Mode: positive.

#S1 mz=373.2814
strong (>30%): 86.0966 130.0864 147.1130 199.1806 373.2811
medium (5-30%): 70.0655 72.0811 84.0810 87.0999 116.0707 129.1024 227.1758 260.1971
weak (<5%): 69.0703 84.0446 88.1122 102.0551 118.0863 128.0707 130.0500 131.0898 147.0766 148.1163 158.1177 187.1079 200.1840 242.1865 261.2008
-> isoleucylisoleucyllysine, C18H36N4O4, [M+H]+, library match (level 2). SMILES CCC(C)C(N)C(=O)NC(C(=O)NC(CCCCN)C(=O)O)C(C)CC Regioisomers cannot be ruled out by MS2. Compound class: Polypeptides. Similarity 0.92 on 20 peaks. tR 0.5 min.
Fragment ions: 70.0655: C4H8N+; 72.0811: C4H10N+; 84.0446: C4H6NO+; 84.0810: C5H10N+; 86.0966: C5H12N+; 102.0551: C4H8NO2+; 116.0707: C5H10NO2+; 118.0863: C5H12NO2+; 128.0707: C6H10NO2+; 129.1024: C6H13N2O+; 130.0500: C5H8NO3+; 130.0864: C6H12NO2+; 147.1130: C6H15N2O2+; 199.1806: C11H23N2O+; 227.1758: C12H23N2O2+; 242.1865: C12H24N3O2+; 260.1971: C12H26N3O3+; 373.2811: C18H37N4O4+ (precursor)

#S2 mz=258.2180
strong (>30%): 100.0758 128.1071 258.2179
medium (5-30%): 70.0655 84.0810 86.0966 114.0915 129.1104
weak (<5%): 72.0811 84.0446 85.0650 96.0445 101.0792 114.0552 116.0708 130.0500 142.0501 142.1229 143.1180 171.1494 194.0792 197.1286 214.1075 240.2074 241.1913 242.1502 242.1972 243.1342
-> Likely formula C13H27N3O2 ([M+H]+, ion C13H28N3O2+). Estimated probability 0.84. tR 0.5 min.
Fragment ions: 70.0655: C4H8N+; 84.0810: C5H10N+; 86.0966: C5H12N+; 100.0758: C5H10NO+; 114.0915: C6H12NO+; 128.1071: C7H14NO+; 142.1229: C8H16NO+; 258.2179: C13H28N3O2+ (precursor)
Structure candidates for C13H27N3O2 [M+H]+, most likely first: CCCC(=O)NCCCCNCCCNC(C)=O (in silico), p=12%; CCCC(=O)NCCCNCCCCNC(C)=O (in silico), p=7%; none of these, p=81%

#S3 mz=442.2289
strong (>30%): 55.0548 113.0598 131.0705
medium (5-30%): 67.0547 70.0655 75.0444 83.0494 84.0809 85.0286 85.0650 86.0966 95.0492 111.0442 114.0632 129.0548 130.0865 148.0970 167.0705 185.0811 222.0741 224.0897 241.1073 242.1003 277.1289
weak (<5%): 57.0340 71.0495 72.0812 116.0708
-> Likely formula C18H32O11 ([M+NH4]+, ion C18H36NO11+). Likely class: Organooxygen compounds. Estimated probability 0.99. tR 0.6 min.
Fragment ions: 55.0548: C4H7+; 57.0340: C3H5O+; 67.0547: C5H7+; 75.0444: C3H7O2+; 83.0494: C5H7O+; 85.0286: C4H5O2+; 85.0650: C5H9O+; 95.0492: C6H7O+; 111.0442: C6H7O2+; 113.0598: C6H9O2+; 129.0548: C6H9O3+; 131.0705: C6H11O3+; 167.0705: C9H11O3+; 185.0811: C9H13O4+; 241.1073: C12H17O5+; 277.1289: C12H21O7+

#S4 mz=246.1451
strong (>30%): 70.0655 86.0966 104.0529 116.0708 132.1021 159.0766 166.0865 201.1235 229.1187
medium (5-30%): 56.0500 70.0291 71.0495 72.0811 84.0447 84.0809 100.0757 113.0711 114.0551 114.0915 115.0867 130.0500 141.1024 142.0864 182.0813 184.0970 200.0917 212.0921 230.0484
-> Likely formula C10H19N3O4 ([M+H]+, ion C10H20N3O4+). Likely class: Carboxylic acids and derivatives. Estimated probability 0.91. tR 0.6 min.
Fragment ions: 56.0500: C3H6N+; 70.0291: C3H4NO+; 70.0655: C4H8N+; 71.0495: C4H7O+; 72.0811: C4H10N+; 84.0447: C4H6NO+; 84.0809: C5H10N+; 86.0966: C5H12N+; 100.0757: C5H10NO+; 113.0711: C5H9N2O+; 114.0551: C5H8NO2+; 114.0915: C6H12NO+; 115.0867: C5H11N2O+; 116.0708: C5H10NO2+; 130.0500: C5H8NO3+; 132.1021: C6H14NO2+; 141.1024: C7H13N2O+; 142.0864: C7H12NO2+; 159.0766: C6H11N2O3+ (loss of C4H9NO); 166.0865: C9H12NO2+ (loss of CH8N2O2); 182.0813: C9H12NO3+ (loss of CH8N2O); 184.0970: C9H14NO3+ (loss of CH6N2O); 200.0917: C9H14NO4+ (loss of CH6N2); 201.1235: C9H17N2O3+ (loss of CH3NO); 229.1187: C10H17N2O4+ (loss of NH3)

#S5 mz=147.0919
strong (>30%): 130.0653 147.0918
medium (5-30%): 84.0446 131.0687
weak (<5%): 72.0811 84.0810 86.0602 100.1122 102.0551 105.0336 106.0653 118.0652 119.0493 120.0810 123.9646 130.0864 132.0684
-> Likely formula C9H10N2 ([M+H]+, ion C9H11N2+). Estimated probability 0.93. tR 0.6 min.
Fragment ions: 130.0653: C9H8N+ (loss of NH3); 147.0918: C9H11N2+ (precursor)
Structure candidates for C9H10N2 [M+H]+, most likely first: (1H-Indol-3-yl)methanamine, NCc1c[nH]c2ccccc12, p=24%; none of these, p=76%

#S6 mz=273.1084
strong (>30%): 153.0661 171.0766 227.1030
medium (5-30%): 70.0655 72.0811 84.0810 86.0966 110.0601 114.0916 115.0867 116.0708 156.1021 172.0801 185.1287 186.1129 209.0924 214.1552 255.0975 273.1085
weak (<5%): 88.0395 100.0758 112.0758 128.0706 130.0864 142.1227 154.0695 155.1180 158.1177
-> Likely formula C11H16N2O6 ([M+H]+, ion C11H17N2O6+). Estimated probability 0.85. tR 0.7 min.
Fragment ions: 70.0655: C4H8N+; 72.0811: C4H10N+; 84.0810: C5H10N+; 86.0966: C5H12N+; 100.0758: C5H10NO+; 110.0601: C6H8NO+; 112.0758: C6H10NO+; 114.0916: C6H12NO+; 115.0867: C5H11N2O+; 116.0708: C5H10NO2+; 128.0706: C6H10NO2+; 142.1227: C8H16NO+; 153.0661: C7H9N2O2+; 155.1180: C8H15N2O+; 156.1021: C8H14NO2+; 158.1177: C8H16NO2+; 171.0766: C7H11N2O3+; 185.1287: C9H17N2O2+ (loss of C2O4); 186.1129: C9H16NO3+ (loss of C2HNO3); 209.0924: C10H13N2O3+ (loss of CH2O2 + H2O); 227.1030: C10H15N2O4+ (loss of CH2O2); 255.0975: C11H15N2O5+ (loss of H2O); 273.1085: C11H17N2O6+ (precursor)

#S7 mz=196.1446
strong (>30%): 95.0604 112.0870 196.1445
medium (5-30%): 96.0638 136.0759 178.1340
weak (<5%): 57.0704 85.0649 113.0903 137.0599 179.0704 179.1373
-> Likely formula C10H17N3O ([M+H]+, ion C10H18N3O+). Likely class: Fatty Acyls. Estimated probability 1.00. tR 0.7 min.
Fragment ions: 95.0604: C5H7N2+; 112.0870: C5H10N3+ (loss of C5H8O); 136.0759: C8H10NO+ (loss of C2H8N2); 178.1340: C10H16N3+ (loss of H2O); 196.1445: C10H18N3O+ (precursor)

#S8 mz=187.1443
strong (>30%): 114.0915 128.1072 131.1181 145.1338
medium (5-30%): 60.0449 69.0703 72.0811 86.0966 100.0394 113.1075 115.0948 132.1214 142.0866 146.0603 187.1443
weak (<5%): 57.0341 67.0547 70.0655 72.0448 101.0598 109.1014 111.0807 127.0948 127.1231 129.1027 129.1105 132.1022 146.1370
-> Ion formula C9H19N2O2+; adduct and structure open. Likely class: Carboxylic acids and derivatives. Estimated probability 1.00. tR 0.7 min.
Fragment ions: 60.0449: C2H6NO+; 69.0703: C5H9+; 72.0448: C3H6NO+; 72.0811: C4H10N+; 86.0966: C5H12N+; 100.0394: C4H6NO2+ (loss of C5H13N); 113.1075: C6H13N2+ (loss of C3H6O2); 114.0915: C6H12NO+ (loss of C3H7NO); 128.1072: C7H14NO+ (loss of C2H5NO); 131.1181: C6H15N2O+ (loss of C3H4O); 142.0866: C7H12NO2+ (loss of C2H7N); 145.1338: C7H17N2O+ (loss of C2H2O); 187.1443: C9H19N2O2+ (precursor)

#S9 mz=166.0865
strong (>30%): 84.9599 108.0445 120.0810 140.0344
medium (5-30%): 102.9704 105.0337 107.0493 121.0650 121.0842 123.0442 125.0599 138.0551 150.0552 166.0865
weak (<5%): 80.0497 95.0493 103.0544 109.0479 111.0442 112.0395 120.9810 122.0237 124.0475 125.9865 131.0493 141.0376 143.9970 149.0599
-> Likely formula C9H11NO2 ([M+H]+, ion C9H12NO2+). Estimated probability 0.93. tR 0.7 min.
Fragment ions: 105.0337: C7H5O+ (loss of C2H7NO); 107.0493: C7H7O+ (loss of C2H5NO); 108.0445: C6H6NO+ (loss of C3H6O); 120.0810: C8H10N+ (loss of CH2O2); 121.0650: C8H9O+ (loss of CH3NO); 123.0442: C7H7O2+ (loss of C2H5N); 125.0599: C7H9O2+ (loss of C2H3N); 138.0551: C7H8NO2+ (loss of C2H4); 149.0599: C9H9O2+ (loss of NH3); 150.0552: C8H8NO2+ (loss of CH4); 166.0865: C9H12NO2+ (precursor)
Structure candidates, most likely first: Cinnamic acid, O=C(O)C=Cc1ccccc1 as [M+NH4]+, p=16%; Phenylalanine, NC(Cc1ccccc1)C(=O)O as [M+H]+, p=3%; none of these, p=81%

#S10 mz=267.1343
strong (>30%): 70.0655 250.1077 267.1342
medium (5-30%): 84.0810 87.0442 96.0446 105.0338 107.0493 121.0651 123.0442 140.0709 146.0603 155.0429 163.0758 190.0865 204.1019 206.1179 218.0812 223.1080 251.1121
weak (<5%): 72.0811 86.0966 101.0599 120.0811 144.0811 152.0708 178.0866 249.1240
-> Ion formula C13H19N2O4+; adduct and structure open. Estimated probability 0.98. tR 0.7 min.
Fragment ions: 70.0655: C4H8N+; 72.0811: C4H10N+; 84.0810: C5H10N+; 86.0966: C5H12N+; 87.0442: C4H7O2+; 96.0446: C5H6NO+; 101.0599: C5H9O2+; 105.0338: C7H5O+; 107.0493: C7H7O+; 120.0811: C8H10N+; 121.0651: C8H9O+; 123.0442: C7H7O2+; 140.0709: C7H10NO2+; 146.0603: C9H8NO+; 152.0708: C8H10NO2+; 163.0758: C10H11O2+; 178.0866: C10H12NO2+ (loss of C3H7NO2); 190.0865: C11H12NO2+ (loss of C2H7NO2); 204.1019: C12H14NO2+ (loss of CH5NO2); 206.1179: C12H16NO2+ (loss of CH3NO2); 218.0812: C12H12NO3+ (loss of CH7NO); 223.1080: C11H15N2O3+ (loss of C2H4O); 249.1240: C13H17N2O3+ (loss of H2O); 250.1077: C13H16NO4+ (loss of NH3); 267.1342: C13H19N2O4+ (precursor)
Structure candidates for C13H18N2O4 [M+H]+, most likely first: 2-(4-aminobutanoylamino)-3-(4-hydroxyphenyl)propanoic acid, NCCCC(=O)NC(Cc1ccc(O)cc1)C(=O)O, p=24%; H-Thr-Phe-OH, CC(O)C(N)C(=O)NC(Cc1ccccc1)C(=O)O, p=4%; none of these, p=72%

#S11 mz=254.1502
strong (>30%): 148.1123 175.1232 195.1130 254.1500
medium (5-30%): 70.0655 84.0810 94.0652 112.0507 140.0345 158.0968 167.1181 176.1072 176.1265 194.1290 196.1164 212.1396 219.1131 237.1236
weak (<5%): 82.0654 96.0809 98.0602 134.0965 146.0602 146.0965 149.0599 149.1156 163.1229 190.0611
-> Tentative composition C12H20N3O3+. Estimated probability 0.72. tR 0.8 min.
Fragment ions: 70.0655: C4H8N+; 84.0810: C5H10N+; 94.0652: C6H8N+; 112.0507: C4H6N3O+; 140.0345: C6H6NO3+; 148.1123: C10H14N+; 158.0968: C11H12N+ (loss of CH8N2O3); 167.1181: C9H15N2O+ (loss of C3H5NO2); 175.1232: C11H15N2+ (loss of CH5NO3); 176.1072: C11H14NO+ (loss of CH6N2O2); 194.1290: C10H16N3O+ (loss of C2H4O2); 195.1130: C10H15N2O2+ (loss of C2H5NO); 212.1396: C10H18N3O2+ (loss of C2H2O); 219.1131: C12H15N2O2+ (loss of H2O + NH3); 237.1236: C12H17N2O3+ (loss of NH3); 254.1500: C12H20N3O3+ (precursor)

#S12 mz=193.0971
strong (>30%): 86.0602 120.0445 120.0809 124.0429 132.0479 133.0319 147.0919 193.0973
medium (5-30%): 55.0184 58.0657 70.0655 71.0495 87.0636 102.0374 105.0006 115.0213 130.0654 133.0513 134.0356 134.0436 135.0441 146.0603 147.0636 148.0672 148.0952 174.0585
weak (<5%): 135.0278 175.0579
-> Ion formula C10H13N2O2+; adduct and structure open. Estimated probability 0.94. tR 0.8 min.
Fragment ions: 55.0184: C3H3O+; 58.0657: C3H8N+; 70.0655: C4H8N+; 71.0495: C4H7O+; 86.0602: C4H8NO+; 120.0445: C7H6NO+ (loss of C3H7NO); 120.0809: C8H10N+ (loss of C2H3NO2); 130.0654: C9H8N+ (loss of CH5NO2); 135.0441: C8H7O2+ (loss of C2H6N2); 146.0603: C9H8NO+ (loss of CH5NO); 147.0919: C9H11N2+ (loss of CH2O2); 193.0973: C10H13N2O2+ (precursor)

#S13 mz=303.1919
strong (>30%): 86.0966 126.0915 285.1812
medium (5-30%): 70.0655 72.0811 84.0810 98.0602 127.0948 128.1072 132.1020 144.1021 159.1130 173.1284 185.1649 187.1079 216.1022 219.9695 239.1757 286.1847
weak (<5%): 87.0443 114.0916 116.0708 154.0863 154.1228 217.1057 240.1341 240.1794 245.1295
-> Likely formula C14H26N2O5 ([M+H]+, ion C14H27N2O5+). Likely class: Carboxylic acids and derivatives. Estimated probability 0.97. tR 0.8 min.
Fragment ions: 70.0655: C4H8N+; 72.0811: C4H10N+; 84.0810: C5H10N+; 86.0966: C5H12N+; 87.0443: C4H7O2+; 98.0602: C5H8NO+; 116.0708: C5H10NO2+; 126.0915: C7H12NO+; 128.1072: C7H14NO+; 132.1020: C6H14NO2+; 144.1021: C7H14NO2+; 154.0863: C8H12NO2+; 154.1228: C9H16NO+; 159.1130: C7H15N2O2+; 173.1284: C8H17N2O2+; 185.1649: C10H21N2O+; 187.1079: C8H15N2O3+; 239.1757: C13H23N2O2+ (loss of CH2O2 + H2O); 285.1812: C14H25N2O4+ (loss of H2O)

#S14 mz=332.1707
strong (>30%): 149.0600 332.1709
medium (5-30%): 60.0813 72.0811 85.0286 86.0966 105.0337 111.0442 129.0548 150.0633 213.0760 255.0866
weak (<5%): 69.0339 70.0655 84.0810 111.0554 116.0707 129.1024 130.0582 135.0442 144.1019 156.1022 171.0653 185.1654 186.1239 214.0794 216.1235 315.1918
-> Ion formula C15H26NO7+; adduct and structure open. Likely class: Fatty Acyls. Estimated probability 0.96. tR 0.8 min.
Fragment ions: 60.0813: C3H10N+; 70.0655: C4H8N+; 72.0811: C4H10N+; 84.0810: C5H10N+; 85.0286: C4H5O2+; 86.0966: C5H12N+; 105.0337: C7H5O+; 111.0442: C6H7O2+; 129.0548: C6H9O3+; 149.0600: C9H9O2+; 171.0653: C8H11O4+; 213.0760: C10H13O5+; 255.0866: C12H15O6+ (loss of C3H11NO); 332.1709: C15H26NO7+ (precursor)

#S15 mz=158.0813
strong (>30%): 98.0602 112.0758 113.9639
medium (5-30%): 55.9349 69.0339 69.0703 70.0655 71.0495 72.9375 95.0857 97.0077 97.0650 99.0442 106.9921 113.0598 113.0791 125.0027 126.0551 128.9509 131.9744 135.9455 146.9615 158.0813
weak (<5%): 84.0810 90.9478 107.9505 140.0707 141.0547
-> Likely formula C7H11NO3 ([M+H]+, ion C7H12NO3+). Estimated probability 0.91. tR 0.8 min.
Fragment ions: 69.0339: C4H5O+ (loss of C3H7NO2); 69.0703: C5H9+ (loss of C2H3NO3); 70.0655: C4H8N+ (loss of C3H4O3); 71.0495: C4H7O+ (loss of C3H5NO2); 84.0810: C5H10N+ (loss of C2H2O3); 97.0650: C6H9O+ (loss of CH3NO2); 98.0602: C5H8NO+ (loss of C2H4O2); 99.0442: C5H7O2+ (loss of C2H5NO); 112.0758: C6H10NO+ (loss of CH2O2); 113.0598: C6H9O2+ (loss of CH3NO); 126.0551: C6H8NO2+ (loss of CH4O); 140.0707: C7H10NO2+ (loss of H2O); 141.0547: C7H9O3+ (loss of NH3); 158.0813: C7H12NO3+ (precursor)

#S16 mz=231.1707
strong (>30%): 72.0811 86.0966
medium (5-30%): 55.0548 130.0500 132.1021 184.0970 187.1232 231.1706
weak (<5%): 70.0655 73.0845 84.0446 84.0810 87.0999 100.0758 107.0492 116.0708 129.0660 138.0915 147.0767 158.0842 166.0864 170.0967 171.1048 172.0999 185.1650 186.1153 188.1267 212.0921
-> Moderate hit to ValylIsoleucine, CCC(C)C(NC(=O)C(N)C(C)C)C(=O)O; C11H22N2O3 as [M+H]+. The formula is firmer than the structure. Class: Organic acids and derivatives / Carboxylic acids and derivatives. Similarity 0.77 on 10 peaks. tR 0.8 min.
Fragment ions: 55.0548: C4H7+; 70.0655: C4H8N+; 72.0811: C4H10N+; 84.0810: C5H10N+; 86.0966: C5H12N+; 116.0708: C5H10NO2+; 132.1021: C6H14NO2+ (loss of C5H9NO); 185.1650: C10H21N2O+ (loss of CH2O2); 231.1706: C11H23N2O3+ (precursor)

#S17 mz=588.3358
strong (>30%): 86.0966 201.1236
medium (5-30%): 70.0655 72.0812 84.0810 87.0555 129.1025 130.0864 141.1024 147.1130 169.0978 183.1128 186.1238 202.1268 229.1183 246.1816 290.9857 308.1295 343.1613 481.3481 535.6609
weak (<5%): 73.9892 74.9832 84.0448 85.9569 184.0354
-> Likely formula C25H45N7O9 ([M+H]+, ion C25H46N7O9+). Likely class: Carboxylic acids and derivatives. Estimated probability 0.99. tR 0.9 min.
Fragment ions: 70.0655: C4H8N+; 72.0812: C4H10N+; 84.0448: C4H6NO+; 84.0810: C5H10N+; 86.0966: C5H12N+; 87.0555: C3H7N2O+; 129.1025: C6H13N2O+; 130.0864: C6H12NO2+; 141.1024: C7H13N2O+; 147.1130: C6H15N2O2+; 169.0978: C8H13N2O2+; 183.1128: C9H15N2O2+; 184.0354: C6H6N3O4+; 186.1238: C8H16N3O2+; 201.1236: C9H17N2O3+; 229.1183: C10H17N2O4+; 246.1816: C11H24N3O3+; 308.1295: C19H18NO3+; 343.1613: C14H23N4O6+

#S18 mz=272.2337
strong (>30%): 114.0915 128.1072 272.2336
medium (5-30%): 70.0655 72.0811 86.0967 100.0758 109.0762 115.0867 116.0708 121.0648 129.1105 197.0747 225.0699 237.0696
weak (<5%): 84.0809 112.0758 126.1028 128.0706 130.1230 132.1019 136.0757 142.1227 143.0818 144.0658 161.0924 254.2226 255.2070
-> Ion formula C14H30N3O2+; adduct and structure open. Estimated probability 0.98. tR 0.9 min.
Fragment ions: 70.0655: C4H8N+; 72.0811: C4H10N+; 86.0967: C5H12N+; 100.0758: C5H10NO+; 109.0762: C6H9N2+; 114.0915: C6H12NO+; 115.0867: C5H11N2O+; 116.0708: C5H10NO2+; 121.0648: C8H9O+; 128.1072: C7H14NO+; 142.1227: C8H16NO+; 272.2336: C14H30N3O2+ (precursor)

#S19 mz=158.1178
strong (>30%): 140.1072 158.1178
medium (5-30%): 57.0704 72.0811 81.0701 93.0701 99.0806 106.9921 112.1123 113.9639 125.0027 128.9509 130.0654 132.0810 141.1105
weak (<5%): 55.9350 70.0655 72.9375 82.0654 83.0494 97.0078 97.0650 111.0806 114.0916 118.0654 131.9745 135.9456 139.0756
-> Ion formula C8H16NO2+; adduct and structure open. Estimated probability 1.00. tR 1.0 min.
Fragment ions: 57.0704: C4H9+; 72.0811: C4H10N+ (loss of C4H6O2); 81.0701: C6H9+ (loss of C2H7NO2); 93.0701: C7H9+ (loss of CH7NO2); 97.0650: C6H9O+ (loss of C2H7NO); 99.0806: C6H11O+ (loss of C2H5NO); 112.1123: C7H14N+ (loss of CH2O2); 140.1072: C8H14NO+ (loss of H2O); 158.1178: C8H16NO2+ (precursor)

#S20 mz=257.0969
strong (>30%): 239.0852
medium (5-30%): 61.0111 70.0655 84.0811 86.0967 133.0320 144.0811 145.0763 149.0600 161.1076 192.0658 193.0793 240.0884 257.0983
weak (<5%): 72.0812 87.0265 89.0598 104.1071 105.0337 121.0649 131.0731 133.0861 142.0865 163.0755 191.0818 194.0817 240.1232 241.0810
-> Ion formula C11H17N2O3S+; adduct and structure open. Estimated probability 0.97. tR 1.0 min.
Fragment ions: 61.0111: C2H5S+; 70.0655: C4H8N+; 72.0812: C4H10N+; 84.0811: C5H10N+; 86.0967: C5H12N+; 104.1071: C5H14NO+; 133.0320: C5H9O2S+; 144.0811: C10H10N+; 145.0763: C9H9N2+; 149.0600: C9H9O2+; 161.1076: C10H13N2+ (loss of CH4O3S); 191.0818: C10H11N2O2+ (loss of CH6OS); 192.0658: C10H10NO3+ (loss of CH7NS); 193.0793: C10H13N2S+ (loss of CH2O2 + H2O); 239.0852: C11H15N2O2S+ (loss of H2O); 257.0983: C11H17N2O3S+ (precursor)

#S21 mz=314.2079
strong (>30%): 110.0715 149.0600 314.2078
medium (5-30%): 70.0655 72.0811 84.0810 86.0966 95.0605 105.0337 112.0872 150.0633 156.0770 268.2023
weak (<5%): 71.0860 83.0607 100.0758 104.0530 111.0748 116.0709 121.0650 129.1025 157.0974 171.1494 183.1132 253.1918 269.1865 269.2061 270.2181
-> Likely formula C15H27N3O4 ([M+H]+, ion C15H28N3O4+). Estimated probability 0.95. tR 1.0 min.
Fragment ions: 70.0655: C4H8N+; 72.0811: C4H10N+; 84.0810: C5H10N+; 86.0966: C5H12N+; 95.0605: C5H7N2+; 105.0337: C7H5O+; 110.0715: C5H8N3+; 112.0872: C5H10N3+; 116.0709: C5H10NO2+; 149.0600: C9H9O2+; 156.0770: C6H10N3O2+; 268.2023: C14H26N3O2+ (loss of CH2O2); 314.2078: C15H28N3O4+ (precursor)
Structure candidates for C15H27N3O4 [M+H]+, most likely first: Val-Val-Pro, CC(C)C(N)C(=O)NC(C(=O)N1CCCC1C(=O)O)C(C)C, p=28%; none of these, p=72%

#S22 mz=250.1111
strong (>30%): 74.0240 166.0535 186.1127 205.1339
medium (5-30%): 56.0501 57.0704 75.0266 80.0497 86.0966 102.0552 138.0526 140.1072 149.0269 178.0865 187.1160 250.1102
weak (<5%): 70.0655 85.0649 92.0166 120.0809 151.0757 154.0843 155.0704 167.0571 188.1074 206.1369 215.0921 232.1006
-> Likely formula C10H19NO4S ([M+H]+, ion C10H20NO4S+). Likely class: Carboxylic acids and derivatives. Estimated probability 0.96. tR 1.1 min.
Fragment ions: 56.0501: C3H6N+; 57.0704: C4H9+; 74.0240: C2H4NO2+; 75.0266: C3H7S+; 80.0497: C5H6N+; 86.0966: C5H12N+; 92.0166: C2H6NOS+; 102.0552: C4H8NO2+; 140.1072: C8H14NO+; 149.0269: C5H9O3S+; 166.0535: C5H12NO3S+ (loss of C5H8O); 178.0865: C10H12NO2+ (loss of H8O2S); 186.1127: C9H16NO3+ (loss of CH4OS); 232.1006: C10H18NO3S+ (loss of H2O); 250.1102: C10H20NO4S+ (precursor)
Structure candidates for C10H19NO4S [M+H]+, most likely first: CCCCC(=O)NC(CCS(C)=O)C(=O)O (in silico), p=12%; none of these, p=88%

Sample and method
Organism or sample type: Mus musculus
Mass spectrometer: Q Exactive
Sample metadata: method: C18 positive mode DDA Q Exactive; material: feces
Data set: Maternal Infant Mouse Antibiotics
Keywords: antibiotics, milk
